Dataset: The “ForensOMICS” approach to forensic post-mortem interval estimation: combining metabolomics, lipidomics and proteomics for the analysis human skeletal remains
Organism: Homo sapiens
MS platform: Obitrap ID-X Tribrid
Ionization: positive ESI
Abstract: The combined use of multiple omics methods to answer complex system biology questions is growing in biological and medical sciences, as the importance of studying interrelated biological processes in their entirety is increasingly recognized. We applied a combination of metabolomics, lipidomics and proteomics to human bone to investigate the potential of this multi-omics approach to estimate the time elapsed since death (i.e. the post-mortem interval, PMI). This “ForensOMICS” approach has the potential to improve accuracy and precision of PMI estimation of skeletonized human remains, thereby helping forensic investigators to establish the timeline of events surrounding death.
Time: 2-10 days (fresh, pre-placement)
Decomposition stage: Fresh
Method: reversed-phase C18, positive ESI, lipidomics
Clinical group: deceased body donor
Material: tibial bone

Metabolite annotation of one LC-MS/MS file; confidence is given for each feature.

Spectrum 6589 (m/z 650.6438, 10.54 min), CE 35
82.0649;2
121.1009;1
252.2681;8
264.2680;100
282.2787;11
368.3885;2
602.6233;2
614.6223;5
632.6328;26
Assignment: Fragments: 632.6328 C42H82NO2+, 282.2787 C18H36NO+, 264.2680 C18H34N+. Cer 18:1;O2/24:0, C42H83NO3, [M+H]+; ceramide by its class-specific fragments.

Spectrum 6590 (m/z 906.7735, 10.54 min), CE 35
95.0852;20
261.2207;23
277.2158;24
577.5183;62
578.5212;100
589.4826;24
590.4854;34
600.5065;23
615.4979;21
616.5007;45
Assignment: Peaks explained: 589.4826 C37H65O5+, 577.5183 C37H69O4+, 277.2158 C18H29O2+, 261.2207 C18H29O+. Level 3: C55H100O8 | [M+NH4]+ | TG 52:3;O2 or isomer. Class: triacylglycerol.

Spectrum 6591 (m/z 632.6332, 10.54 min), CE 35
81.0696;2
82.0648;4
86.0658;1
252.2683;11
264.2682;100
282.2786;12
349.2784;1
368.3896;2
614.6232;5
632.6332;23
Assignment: Main product ions: 614.6232 C42H80NO+, 282.2786 C18H36NO+, 264.2682 C18H34N+, 252.2683 C17H34N+. Ion formula C42H82NO2+; adduct and structure open. Class: Sphingolipids. Confidence 1.00.

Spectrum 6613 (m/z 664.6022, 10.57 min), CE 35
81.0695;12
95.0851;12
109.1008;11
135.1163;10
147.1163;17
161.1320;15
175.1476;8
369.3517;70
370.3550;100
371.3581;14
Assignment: Fragment formulas: 369.3517 C27H45+, 161.1320 C12H17+, 147.1163 C11H15+, 109.1008 C8H13+, 95.0851 C7H11+, 81.0695 C6H9+. cholesteryl ester; CE 18:3; C45H74O2; [M+NH4]+. The chain is known only by its carbons and double bonds.

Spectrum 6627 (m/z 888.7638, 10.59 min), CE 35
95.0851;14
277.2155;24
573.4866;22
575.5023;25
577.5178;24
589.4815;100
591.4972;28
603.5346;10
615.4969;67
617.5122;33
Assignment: Peaks explained: 615.4969 C39H67O5+, 589.4815 C37H65O5+. Likely formula C55H98O7 ([M+NH4]+, ion C55H102NO7+). Class: Glycerolipids. Confidence 0.94.

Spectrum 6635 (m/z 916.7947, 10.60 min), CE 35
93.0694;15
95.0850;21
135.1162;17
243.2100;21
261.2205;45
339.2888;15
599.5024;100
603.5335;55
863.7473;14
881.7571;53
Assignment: Main product ions: 881.7571 C57H101O6+, 603.5335 C39H71O4+, 599.5024 C39H67O4+, 261.2205 C18H29O+. Level 3: C57H102O7 | [M+NH4]+ | TG 54:4;O or isomer. Belongs to triacylglycerol.

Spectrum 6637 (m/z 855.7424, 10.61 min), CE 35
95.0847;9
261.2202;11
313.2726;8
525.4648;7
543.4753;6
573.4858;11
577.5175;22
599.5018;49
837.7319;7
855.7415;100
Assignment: Peaks explained: 599.5018 C39H67O4+, 577.5175 C37H69O4+, 573.4858 C37H65O4+, 261.2202 C18H29O+. Likely formula C55H98O6 ([M+H]+, ion C55H99O6+). Class: Glycerolipids. Confidence 0.96.

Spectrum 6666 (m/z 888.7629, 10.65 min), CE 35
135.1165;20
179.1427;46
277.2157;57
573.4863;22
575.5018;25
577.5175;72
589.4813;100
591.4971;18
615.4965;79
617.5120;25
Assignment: Assigned ions: 615.4965 C39H67O5+, 589.4813 C37H65O5+. Likely formula C55H98O7 ([M+NH4]+, ion C55H102NO7+). Class: Glycerolipids. Confidence 0.99.

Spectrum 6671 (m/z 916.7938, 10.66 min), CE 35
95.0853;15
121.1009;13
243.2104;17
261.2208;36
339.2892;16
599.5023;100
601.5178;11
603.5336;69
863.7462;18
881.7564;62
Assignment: Fragment formulas: 881.7564 C57H101O6+, 603.5336 C39H71O4+, 599.5023 C39H67O4+. Level 3: C57H102O7 | [M+NH4]+ | TG 54:4;O or isomer. Belongs to triacylglycerol.

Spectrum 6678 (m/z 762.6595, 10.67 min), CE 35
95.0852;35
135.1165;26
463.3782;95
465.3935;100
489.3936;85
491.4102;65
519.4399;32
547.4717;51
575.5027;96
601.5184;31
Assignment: Fragments: 575.5027 C37H67O4+, 465.3935 C29H53O4+. Ion formula C47H88NO6+; adduct and structure open. Class: Glycerolipids. Confidence 1.00.

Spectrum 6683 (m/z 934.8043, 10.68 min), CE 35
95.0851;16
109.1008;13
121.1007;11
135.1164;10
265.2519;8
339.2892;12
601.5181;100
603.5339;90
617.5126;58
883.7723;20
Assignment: Main product ions: 617.5126 C39H69O5+, 603.5339 C39H71O4+, 601.5181 C39H69O4+. Likely formula C57H104O8 ([M+NH4]+, ion C57H108NO8+). Class: Glycerolipids. Confidence 0.96.

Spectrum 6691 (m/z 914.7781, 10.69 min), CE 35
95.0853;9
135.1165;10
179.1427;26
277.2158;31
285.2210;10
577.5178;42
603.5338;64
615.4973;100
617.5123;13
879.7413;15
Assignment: Fragments: 615.4973 C39H67O5+, 603.5338 C39H71O4+, 577.5178 C37H69O4+. Ion formula probably C57H104NO7+.

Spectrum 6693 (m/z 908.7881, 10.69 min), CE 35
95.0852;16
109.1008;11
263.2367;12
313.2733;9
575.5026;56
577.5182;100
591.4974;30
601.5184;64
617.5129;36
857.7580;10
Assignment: Main product ions: 591.4974 C37H67O5+, 577.5182 C37H69O4+, 575.5026 C37H67O4+, 95.0852 C7H11+. Ion formula probably C55H106NO8+.

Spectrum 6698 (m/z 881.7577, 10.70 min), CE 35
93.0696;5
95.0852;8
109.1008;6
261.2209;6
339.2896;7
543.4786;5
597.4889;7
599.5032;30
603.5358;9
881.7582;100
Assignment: Main product ions: 599.5032 C39H67O4+, 339.2896 C21H39O3+, 261.2209 C18H29O+, 109.1008 C8H13+, 95.0852 C7H11+, 93.0696 C7H9+. Likely formula C57H100O6 ([M+H]+, ion C57H101O6+). Class: Glycerolipids. Confidence 0.90.

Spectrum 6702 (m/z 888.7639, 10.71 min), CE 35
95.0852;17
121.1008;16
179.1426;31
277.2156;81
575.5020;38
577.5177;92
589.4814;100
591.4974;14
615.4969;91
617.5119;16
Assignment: Fragments: 615.4969 C39H67O5+, 589.4814 C37H65O5+, 577.5177 C37H69O4+, 277.2156 C18H29O2+. Likely formula C55H98O7 ([M+NH4]+, ion C55H102NO7+). Class: Glycerolipids. Confidence 1.00.

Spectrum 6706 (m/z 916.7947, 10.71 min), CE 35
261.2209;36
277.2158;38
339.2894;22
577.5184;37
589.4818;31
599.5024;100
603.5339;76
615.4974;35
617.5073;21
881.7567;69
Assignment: Peaks explained: 881.7567 C57H101O6+, 603.5339 C39H71O4+, 599.5024 C39H67O4+, 589.4818 C37H65O5+, 339.2894 C21H39O3+, 261.2209 C18H29O+. Level 3: C57H102O7 | [M+NH4]+ | TG 54:4;O or isomer. Compound class: triacylglycerol.

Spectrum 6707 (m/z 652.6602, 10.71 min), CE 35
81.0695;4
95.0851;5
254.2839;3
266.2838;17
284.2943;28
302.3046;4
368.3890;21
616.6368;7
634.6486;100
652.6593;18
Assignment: Main product ions: 634.6486 C42H84NO2+, 368.3890 C24H50NO+, 284.2943 C18H38NO+. Lipid Cer 42:0;O2 (C42H85NO3, [M+H]+), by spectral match. Class: ceramide.

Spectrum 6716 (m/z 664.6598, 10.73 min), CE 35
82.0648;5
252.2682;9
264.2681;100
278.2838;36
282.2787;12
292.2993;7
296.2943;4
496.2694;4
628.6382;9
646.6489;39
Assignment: Main product ions: 646.6489 C43H84NO2+, 264.2681 C18H34N+. Lipid: Cer 43:1;O2 (C43H85NO3, [M+H]+).

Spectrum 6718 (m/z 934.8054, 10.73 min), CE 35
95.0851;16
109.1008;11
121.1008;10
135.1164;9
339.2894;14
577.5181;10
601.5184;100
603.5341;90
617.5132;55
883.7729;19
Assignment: Peaks explained: 617.5132 C39H69O5+, 603.5341 C39H71O4+, 601.5184 C39H69O4+, 339.2894 C21H39O3+, 109.1008 C8H13+, 95.0851 C7H11+. Likely formula C57H104O8 ([M+NH4]+, ion C57H108NO8+). Class: Glycerolipids. Confidence 0.96.

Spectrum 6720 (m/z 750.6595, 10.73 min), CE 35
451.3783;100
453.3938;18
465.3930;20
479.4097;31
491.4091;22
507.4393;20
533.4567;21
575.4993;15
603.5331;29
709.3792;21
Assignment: Fragments: 603.5331 C39H71O4+, 491.4091 C31H55O4+, 479.4097 C30H55O4+, 451.3783 C28H51O4+. Lipid: TG 43:2 (C46H84O6, [M+NH4]+).

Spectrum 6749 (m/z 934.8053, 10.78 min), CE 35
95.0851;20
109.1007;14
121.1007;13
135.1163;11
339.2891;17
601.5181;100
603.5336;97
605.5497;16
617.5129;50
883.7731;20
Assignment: Assigned ions: 603.5336 C39H71O4+, 601.5181 C39H69O4+. Likely formula C57H104O8 ([M+NH4]+, ion C57H108NO8+). Class: Glycerolipids. Confidence 0.96.

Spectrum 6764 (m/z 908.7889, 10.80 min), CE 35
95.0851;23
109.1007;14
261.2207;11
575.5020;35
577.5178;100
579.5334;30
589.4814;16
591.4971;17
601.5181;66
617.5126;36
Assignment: Peaks explained: 591.4971 C37H67O5+, 579.5334 C37H71O4+, 577.5178 C37H69O4+, 575.5020 C37H67O4+, 109.1007 C8H13+, 95.0851 C7H11+. Ion formula probably C55H106NO8+.

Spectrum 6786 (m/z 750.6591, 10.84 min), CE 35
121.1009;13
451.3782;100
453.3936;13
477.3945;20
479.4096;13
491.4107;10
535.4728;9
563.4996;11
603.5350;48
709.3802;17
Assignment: Main product ions: 603.5350 C39H71O4+, 563.4996 C36H67O4+, 479.4096 C30H55O4+, 453.3936 C28H53O4+, 451.3782 C28H51O4+, 121.1009 C9H13+. triacylglycerol; TG 43:2; C46H84O6; [M+NH4]+.

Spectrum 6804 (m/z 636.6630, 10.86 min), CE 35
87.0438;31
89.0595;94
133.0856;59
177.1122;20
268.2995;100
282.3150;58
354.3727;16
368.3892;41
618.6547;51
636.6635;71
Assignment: Fragment formulas: 282.3150 C19H40N+, 268.2995 C18H38N+. Ion formula C42H86NO2+; adduct and structure open. Confidence 0.96.
Possible structures for C42H85NO2 [M+H]+ (probability): N-[(2S,3R)-3-hydroxyoctadecan-2-yl]tetracosanamide, CCCCCCCCCCCCCCCCCCCCCCCC(=O)NC(C)C(O)CCCCCCCCCCCCCCC: 0.30; N-(1-hydroxyoctadecan-2-yl)tetracosanamide, CCCCCCCCCCCCCCCCCCCCCCCC(=O)NC(CO)CCCCCCCCCCCCCCCC: 0.05; something else: 0.65

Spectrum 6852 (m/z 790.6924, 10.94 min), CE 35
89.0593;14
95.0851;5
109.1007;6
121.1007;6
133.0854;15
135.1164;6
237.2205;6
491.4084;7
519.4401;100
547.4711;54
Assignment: Fragment formulas: 547.4711 C35H63O4+, 519.4401 C33H59O4+, 491.4084 C31H55O4+, 109.1007 C8H13+. Ion formula probably C49H92NO6+.

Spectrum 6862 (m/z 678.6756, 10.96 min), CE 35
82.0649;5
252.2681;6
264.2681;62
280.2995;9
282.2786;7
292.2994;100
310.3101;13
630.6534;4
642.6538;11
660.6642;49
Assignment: Level 3: Cer 44:1;O2 | C44H87NO3 | [M+H]+. Only the total of carbons and double bonds is known.

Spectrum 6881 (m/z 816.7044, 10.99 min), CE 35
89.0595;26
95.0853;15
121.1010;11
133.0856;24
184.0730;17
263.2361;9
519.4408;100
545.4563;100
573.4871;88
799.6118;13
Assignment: Main product ions: 573.4871 C37H65O4+, 545.4563 C35H61O4+, 519.4408 C33H59O4+, 95.0853 C7H11+. Likely formula C51H90O6 ([M+NH4]+, ion C51H94NO6+). Class: Glycerolipids. Confidence 0.95.

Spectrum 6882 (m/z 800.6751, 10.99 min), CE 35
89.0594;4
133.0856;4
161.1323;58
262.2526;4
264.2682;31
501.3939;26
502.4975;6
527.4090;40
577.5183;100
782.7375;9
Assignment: Main product ions: 577.5183 C37H69O4+, 161.1323 C12H17+. Ion formula C50H90NO6+; adduct and structure open. Class: Glycerolipids. Confidence 0.97.

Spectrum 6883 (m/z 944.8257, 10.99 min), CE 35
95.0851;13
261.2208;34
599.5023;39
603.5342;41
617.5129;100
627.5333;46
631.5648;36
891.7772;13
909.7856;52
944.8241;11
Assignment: Fragment formulas: 909.7856 C59H105O6+, 617.5129 C39H69O5+. Ion formula probably C59H110NO7+.

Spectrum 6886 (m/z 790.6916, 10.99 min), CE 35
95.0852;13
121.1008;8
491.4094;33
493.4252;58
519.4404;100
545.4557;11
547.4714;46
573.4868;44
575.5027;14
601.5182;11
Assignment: Lipid: TG 46:3 (C49H88O6, [M+NH4]+).

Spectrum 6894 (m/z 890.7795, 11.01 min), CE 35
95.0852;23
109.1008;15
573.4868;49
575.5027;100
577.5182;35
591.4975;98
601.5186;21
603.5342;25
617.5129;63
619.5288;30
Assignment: Peaks explained: 617.5129 C39H69O5+, 591.4975 C37H67O5+, 575.5027 C37H67O4+, 573.4868 C37H65O4+. Likely formula C55H100O7 ([M+NH4]+, ion C55H104NO7+). Class: Glycerolipids. Confidence 0.99.

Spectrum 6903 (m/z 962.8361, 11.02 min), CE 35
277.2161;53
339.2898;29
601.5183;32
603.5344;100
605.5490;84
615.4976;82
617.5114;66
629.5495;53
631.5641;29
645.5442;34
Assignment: Fragments: 617.5114 C39H69O5+, 605.5490 C39H73O4+, 603.5344 C39H71O4+. Ion formula C59H112NO8+; adduct and structure open. Class: Glycerolipids. Confidence 0.95.

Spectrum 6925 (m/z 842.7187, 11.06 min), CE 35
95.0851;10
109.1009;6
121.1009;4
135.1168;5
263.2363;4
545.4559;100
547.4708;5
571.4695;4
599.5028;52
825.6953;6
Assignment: Fragment formulas: 599.5028 C39H67O4+, 545.4559 C35H61O4+, 95.0851 C7H11+. Likely formula C53H92O6 ([M+NH4]+, ion C53H96NO6+). Class: Glycerolipids. Confidence 0.93.

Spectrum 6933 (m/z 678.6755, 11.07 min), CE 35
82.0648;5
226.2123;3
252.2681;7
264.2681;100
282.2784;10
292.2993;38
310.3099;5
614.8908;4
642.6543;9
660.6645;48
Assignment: Level 3: Cer 44:1;O2 | C44H87NO3 | [M+H]+.

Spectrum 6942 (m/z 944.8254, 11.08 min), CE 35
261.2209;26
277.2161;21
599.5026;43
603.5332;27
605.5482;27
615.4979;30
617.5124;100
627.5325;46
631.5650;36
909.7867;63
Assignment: Ion formula probably C59H110NO7+.

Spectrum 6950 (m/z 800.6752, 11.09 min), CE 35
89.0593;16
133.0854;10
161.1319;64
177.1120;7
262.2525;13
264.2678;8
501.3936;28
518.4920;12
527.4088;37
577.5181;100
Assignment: Peaks explained: 577.5181 C37H69O4+, 527.4088 C34H55O4+, 161.1319 C12H17+. Ion formula probably C50H90NO6+.

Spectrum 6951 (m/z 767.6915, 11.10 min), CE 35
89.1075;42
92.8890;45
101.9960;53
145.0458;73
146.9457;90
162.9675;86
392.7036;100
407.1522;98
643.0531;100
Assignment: Unassigned.

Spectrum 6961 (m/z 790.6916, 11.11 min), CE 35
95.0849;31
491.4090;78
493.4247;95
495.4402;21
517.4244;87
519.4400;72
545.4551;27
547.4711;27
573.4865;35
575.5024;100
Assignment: Fragment formulas: 575.5024 C37H67O4+, 517.4244 C33H57O4+, 493.4247 C31H57O4+. Level 3: TG 46:3 | C49H88O6 | [M+NH4]+.
